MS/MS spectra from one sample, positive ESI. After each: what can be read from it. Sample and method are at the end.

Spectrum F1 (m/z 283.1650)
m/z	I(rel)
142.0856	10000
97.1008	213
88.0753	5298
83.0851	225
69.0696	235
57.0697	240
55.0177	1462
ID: Tentative composition C14H23N2O4+. (p = 0.74). Eluted at 1361 s.
Fragment ions: 55.0177 C3H3O+; 88.0753 C4H10NO+ (loss of C10H13NO3); 142.0856 C7H12NO2+ (loss of C7H11NO2)

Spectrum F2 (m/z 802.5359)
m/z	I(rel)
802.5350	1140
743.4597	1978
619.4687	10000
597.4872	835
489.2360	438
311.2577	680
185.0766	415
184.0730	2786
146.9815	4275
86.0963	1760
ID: Likely formula C44H78NO8P ([M+Na]+, ion C44H78NNaO8P+). (p = 0.96). Eluted at 1361 s.
Fragment ions: 86.0963 C5H12N+; 146.9815 C2H5NaO4P+; 311.2577 C19H35O3+; 489.2360 C25H39NaO6P+; 597.4872 C39H65O4+; 743.4597 C41H69NaO8P+ (loss of C3H9N); 802.5350 precursor

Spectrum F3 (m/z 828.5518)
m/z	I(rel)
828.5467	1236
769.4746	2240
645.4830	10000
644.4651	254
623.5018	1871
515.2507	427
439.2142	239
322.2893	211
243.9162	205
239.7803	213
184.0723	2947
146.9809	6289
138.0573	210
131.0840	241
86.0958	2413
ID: Likely formula C46H80NO8P ([M+Na]+, ion C46H80NNaO8P+). (p = 0.95). Eluted at 1362 s.
Fragment ions: 86.0958 C5H12N+; 146.9809 C2H5NaO4P+; 515.2507 C27H41NaO6P+; 623.5018 C41H67O4+; 769.4746 C43H71NaO8P+ (loss of C3H9N); 828.5467 precursor

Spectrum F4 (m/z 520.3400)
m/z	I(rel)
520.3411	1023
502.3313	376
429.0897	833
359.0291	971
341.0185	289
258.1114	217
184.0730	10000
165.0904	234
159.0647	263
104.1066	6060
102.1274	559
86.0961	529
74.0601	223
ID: lysophosphatidylcholine; LPC 18:2; C26H50NO7P; [M+H]+. Double-bond position and branching are not determined. Eluted at 1362 s.
Fragment ions: 86.0961 C5H12N+; 102.1274 C6H16N+; 104.1066 C5H14NO+; 184.0730 C5H15NO4P+; 520.3411 precursor

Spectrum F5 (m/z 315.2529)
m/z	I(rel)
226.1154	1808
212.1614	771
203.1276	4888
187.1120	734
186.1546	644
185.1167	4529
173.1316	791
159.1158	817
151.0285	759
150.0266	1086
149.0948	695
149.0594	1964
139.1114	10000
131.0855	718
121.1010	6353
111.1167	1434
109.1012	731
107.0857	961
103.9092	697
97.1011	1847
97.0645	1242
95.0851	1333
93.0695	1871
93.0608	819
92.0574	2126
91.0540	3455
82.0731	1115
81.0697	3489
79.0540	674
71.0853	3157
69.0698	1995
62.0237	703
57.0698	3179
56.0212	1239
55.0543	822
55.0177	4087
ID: [M+H]+ of C18H34O4. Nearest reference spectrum Dibutyl sebacate, CCCCOC(=O)CCCCCCCCC(=O)OCCCC; the fit is partial, so an isomer is as likely. Eluted at 1362 s.
Fragment ions: 55.0177 C3H3O+; 55.0543 C4H7+; 57.0698 C4H9+; 69.0698 C5H9+; 79.0540 C6H7+; 81.0697 C6H9+; 91.0540 C7H7+; 93.0695 C7H9+; 95.0851 C7H11+; 97.0645 C6H9O+; 97.1011 C7H13+; 107.0857 C8H11+; 109.1012 C8H13+; 111.1167 C8H15+; 121.1010 C9H13+ (loss of C9H22O4); 131.0855 C10H11+ (loss of C8H24O4); 139.1114 C9H15O+ (loss of C9H20O3); 149.0948 C10H13O+ (loss of C8H22O3); 185.1167 C10H17O3+ (loss of C8H18O); 203.1276 C10H19O4+ (loss of C8H16)

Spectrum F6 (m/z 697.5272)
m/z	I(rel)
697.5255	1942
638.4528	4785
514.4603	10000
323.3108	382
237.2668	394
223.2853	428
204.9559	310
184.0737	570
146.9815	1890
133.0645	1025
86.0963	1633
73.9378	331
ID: Lipid SM 32:1;O2 (C37H75N2O6P, [M+Na]+); chains and positions are not fixed. (p = 0.94). Eluted at 1363 s.
Fragment ions: 86.0963 C5H12N+; 133.0645 C9H9O+; 146.9815 C2H5NaO4P+; 514.4603 C34H60NO2+ (loss of C3H15NNaO4P); 697.5255 precursor

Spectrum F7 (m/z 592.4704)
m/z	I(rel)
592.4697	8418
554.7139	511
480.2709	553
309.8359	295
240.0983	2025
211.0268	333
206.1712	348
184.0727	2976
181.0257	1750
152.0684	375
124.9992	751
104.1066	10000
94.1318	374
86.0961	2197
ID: Level 3: C32H66NO6P | [M+H]+ | LPC O-24:1 or isomer. Eluted at 1363 s.
Fragment ions: 86.0961 C5H12N+; 104.1066 C5H14NO+; 124.9992 C2H6O4P+; 181.0257 C5H10O5P+; 184.0727 C5H15NO4P+; 592.4697 precursor

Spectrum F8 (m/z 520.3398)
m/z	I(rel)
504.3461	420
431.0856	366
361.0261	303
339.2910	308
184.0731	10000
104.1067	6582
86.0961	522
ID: LPC 18:2, C26H50NO7P, [M+H]+; lysophosphatidylcholine by its class-specific fragments. The chain is known only by its carbons and double bonds. Eluted at 1364 s.
Fragment ions: 86.0961 C5H12N+; 104.1067 C5H14NO+; 184.0731 C5H15NO4P+

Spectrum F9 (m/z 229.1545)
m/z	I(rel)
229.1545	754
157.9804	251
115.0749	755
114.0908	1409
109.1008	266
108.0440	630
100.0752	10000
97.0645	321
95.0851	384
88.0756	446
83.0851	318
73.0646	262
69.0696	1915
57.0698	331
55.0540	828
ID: Tentative composition C11H21N2O3+. (p = 0.81). Eluted at 1364 s.
Fragment ions: 55.0540 C4H7+ (loss of C7H14N2O3); 69.0696 C5H9+ (loss of C6H12N2O3); 88.0756 C4H10NO+ (loss of C7H11NO2); 100.0752 C5H10NO+ (loss of C6H11NO2); 108.0440 C6H6NO+ (loss of C5H15NO2); 114.0908 C6H12NO+ (loss of C5H9NO2); 115.0749 C6H11O2+ (loss of C5H10N2O); 229.1545 precursor

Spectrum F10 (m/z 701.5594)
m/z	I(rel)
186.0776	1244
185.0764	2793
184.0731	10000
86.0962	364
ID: Level 3: SM 34:2;O2 | C39H77N2O6P | [M+H]+. Eluted at 1366 s.
Fragment ions: 184.0731 C5H15NO4P+

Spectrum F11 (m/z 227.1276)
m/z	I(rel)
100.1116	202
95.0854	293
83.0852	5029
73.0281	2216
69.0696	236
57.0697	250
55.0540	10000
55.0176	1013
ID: Ion formula C12H19O4+; adduct and structure open. (p = 1.00). Eluted at 1367 s.
Fragment ions: 55.0176 C3H3O+ (loss of C9H16O3); 55.0540 C4H7+ (loss of C8H12O4); 73.0281 C3H5O2+ (loss of C9H14O2); 83.0852 C6H11+ (loss of C6H8O4)

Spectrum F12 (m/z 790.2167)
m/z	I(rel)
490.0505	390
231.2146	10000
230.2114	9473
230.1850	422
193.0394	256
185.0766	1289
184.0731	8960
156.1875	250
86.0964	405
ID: No confident match or formula. Eluted at 1368 s.

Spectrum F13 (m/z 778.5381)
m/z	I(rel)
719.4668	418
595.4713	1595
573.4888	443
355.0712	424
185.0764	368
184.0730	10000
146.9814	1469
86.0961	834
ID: Ion formula C42H78NNaO8P+; adduct and structure open. Likely class: Glycerophospholipids. (p = 0.97). Eluted at 1369 s.
Fragment ions: 86.0961 C5H12N+; 146.9814 C2H5NaO4P+; 595.4713 C39H63O4+ (loss of C3H15NNaO4P)

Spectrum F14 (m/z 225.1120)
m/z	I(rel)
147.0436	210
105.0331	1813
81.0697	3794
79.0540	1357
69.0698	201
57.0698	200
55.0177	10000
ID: Ion formula C12H17O4+; adduct and structure open. (p = 0.99). Eluted at 1370 s.
Fragment ions: 55.0177 C3H3O+ (loss of C9H14O3); 79.0540 C6H7+ (loss of C6H10O4); 81.0697 C6H9+ (loss of C6H8O4); 105.0331 C7H5O+ (loss of C5H12O3)

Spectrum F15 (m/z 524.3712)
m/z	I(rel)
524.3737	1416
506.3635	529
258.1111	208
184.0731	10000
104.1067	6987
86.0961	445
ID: LPC 18:0, C26H54NO7P, [M+H]+; lysophosphatidylcholine by its class-specific fragments. Eluted at 1370 s.
Fragment ions: 86.0961 C5H12N+; 104.1067 C5H14NO+; 184.0731 C5H15NO4P+; 524.3737 precursor

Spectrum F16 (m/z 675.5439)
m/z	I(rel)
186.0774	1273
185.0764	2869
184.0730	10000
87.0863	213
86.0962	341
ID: [M+H]+ of SM 32:1;O2, C37H75N2O6P (rule-based lipid annotation). Eluted at 1370 s.
Fragment ions: 184.0730 C5H15NO4P+

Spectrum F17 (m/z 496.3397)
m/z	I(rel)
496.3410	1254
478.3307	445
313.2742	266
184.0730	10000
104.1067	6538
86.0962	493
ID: lysophosphatidylcholine; LPC 16:0; C24H50NO7P; [M+H]+. Eluted at 1371 s.
Fragment ions: 86.0962 C5H12N+; 104.1067 C5H14NO+; 184.0730 C5H15NO4P+; 496.3410 precursor

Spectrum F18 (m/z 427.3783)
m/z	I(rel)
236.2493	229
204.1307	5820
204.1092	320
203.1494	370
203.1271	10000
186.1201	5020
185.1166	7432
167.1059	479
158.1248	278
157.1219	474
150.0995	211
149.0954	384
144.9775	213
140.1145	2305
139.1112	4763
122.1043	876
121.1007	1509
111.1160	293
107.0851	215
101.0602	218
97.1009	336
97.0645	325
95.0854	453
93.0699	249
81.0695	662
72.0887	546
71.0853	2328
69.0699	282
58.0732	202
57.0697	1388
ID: Likely formula C26H50O4 ([M+H]+, ion C26H51O4+). (p = 0.99). Eluted at 1371 s.
Fragment ions: 57.0697 C4H9+; 71.0853 C5H11+; 81.0695 C6H9+; 95.0854 C7H11+; 121.1007 C9H13+; 139.1112 C9H15O+; 157.1219 C9H17O2+; 167.1059 C10H15O2+; 185.1166 C10H17O3+; 203.1271 C10H19O4+
Candidates for C26H50O4 [M+H]+, with the chance of each: bis (2ethylhexyl) sebacate, CCCCC(CC)COC(=O)CCCCCCCCC(=O)OCC(CC)CCCC: 10%; Dioctyl sebacate, CCCCCCCCOC(=O)CCCCCCCCC(=O)OCCCCCCCC: 10%; bis(6-methylheptyl) decanedioate, CC(C)CCCCCOC(=O)CCCCCCCCC(=O)OCCCCCC(C)C: 3%; something else: 77%

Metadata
Organism: Homo sapiens
Acquired on: Orbitrap Eclipse
Study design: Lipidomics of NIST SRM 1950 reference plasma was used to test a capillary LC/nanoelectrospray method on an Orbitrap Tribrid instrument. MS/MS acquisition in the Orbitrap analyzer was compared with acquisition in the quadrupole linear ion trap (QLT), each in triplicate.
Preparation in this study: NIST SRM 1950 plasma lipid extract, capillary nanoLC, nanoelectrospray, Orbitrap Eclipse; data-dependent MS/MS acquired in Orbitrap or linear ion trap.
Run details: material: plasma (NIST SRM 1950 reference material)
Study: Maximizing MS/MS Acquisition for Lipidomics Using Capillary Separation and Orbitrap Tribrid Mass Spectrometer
